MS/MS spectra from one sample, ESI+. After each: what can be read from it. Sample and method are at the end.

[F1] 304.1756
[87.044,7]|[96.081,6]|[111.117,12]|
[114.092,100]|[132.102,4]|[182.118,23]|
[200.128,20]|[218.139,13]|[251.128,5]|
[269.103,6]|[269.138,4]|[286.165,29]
Ion formula C14H26NO6+; adduct and structure open. Estimated probability 0.99. Retention time: 243 s.
Peak assignments: 286.165 C14H24NO5+ | 269.138 C14H21O5+ | 251.128 C14H19O4+ | 218.139 C10H20NO4+ | 200.128 C10H18NO3+ | 182.118 C10H16NO2+ | 132.102 C6H14NO2+ | 114.092 C6H12NO+ | 111.117 C8H15+ | 96.081 C6H10N+ | 87.044 C4H7O2+

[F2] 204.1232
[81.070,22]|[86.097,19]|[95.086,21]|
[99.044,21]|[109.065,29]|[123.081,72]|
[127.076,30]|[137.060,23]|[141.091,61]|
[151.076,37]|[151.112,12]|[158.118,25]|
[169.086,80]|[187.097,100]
Ion formula C9H18NO4+; adduct and structure open. Estimated probability 1.00. Retention time: 243 s.
Peak assignments: 187.097 C9H15O4+ | 169.086 C9H13O3+ | 158.118 C8H16NO2+ | 151.076 C9H11O2+ | 141.091 C8H13O2+ | 137.060 C8H9O2+ | 127.076 C7H11O2+ | 123.081 C8H11O+ | 109.065 C7H9O+ | 99.044 C5H7O2+ | 95.086 C7H11+ | 81.070 C6H9+

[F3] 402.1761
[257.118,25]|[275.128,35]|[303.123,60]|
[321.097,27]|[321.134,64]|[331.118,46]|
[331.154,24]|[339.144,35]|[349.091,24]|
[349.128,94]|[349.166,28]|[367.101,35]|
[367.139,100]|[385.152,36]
Likely formula C18H24O9 ([M+NH4]+, ion C18H28NO9+). Estimated probability 0.99. Retention time: 244 s.
Peak assignments: 367.139 C18H23O8+ | 349.128 C18H21O7+ | 339.144 C17H23O7+ | 331.118 C18H19O6+ | 321.134 C17H21O6+ | 321.097 C16H17O7+ | 303.123 C17H19O5+ | 275.128 C16H19O4+ | 257.118 C16H17O3+

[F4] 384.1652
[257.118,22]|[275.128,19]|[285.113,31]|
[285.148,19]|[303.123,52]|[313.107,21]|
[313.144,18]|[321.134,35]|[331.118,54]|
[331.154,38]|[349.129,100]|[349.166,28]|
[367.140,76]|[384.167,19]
Likely formula C18H22O8 ([M+NH4]+, ion C18H26NO8+). Estimated probability 0.96. Retention time: 243 s.
Peak assignments: 384.167 precursor | 367.140 C18H23O8+ | 349.129 C18H21O7+ | 331.118 C18H19O6+ | 321.134 C17H21O6+ | 313.107 C18H17O5+ | 303.123 C17H19O5+ | 285.113 C17H17O4+ | 275.128 C16H19O4+ | 257.118 C16H17O3+

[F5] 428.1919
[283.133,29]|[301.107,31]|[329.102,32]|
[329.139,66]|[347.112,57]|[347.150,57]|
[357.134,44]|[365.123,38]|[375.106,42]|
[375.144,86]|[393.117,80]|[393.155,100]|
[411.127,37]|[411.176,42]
Likely formula C20H26O9 ([M+NH4]+, ion C20H30NO9+). Estimated probability 0.97. Retention time: 243 s.
Peak assignments: 393.155 C20H25O8+ | 375.144 C20H23O7+ | 365.123 C18H21O8+ | 357.134 C20H21O6+ | 347.150 C19H23O6+ | 347.112 C18H19O7+ | 329.139 C19H21O5+ | 329.102 C18H17O6+ | 301.107 C17H17O5+ | 283.133 C18H19O3+

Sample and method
Source given for the study: environmental samples
Acquired on: Q Exactive
Sample: setting: pier surface seawater; material: surface seawater dissolved organic matter; extract: solid phase extraction (PPL)
Data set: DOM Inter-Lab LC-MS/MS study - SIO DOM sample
Keywords: DOM, LC-MS/MS, Inter-Lab comparison
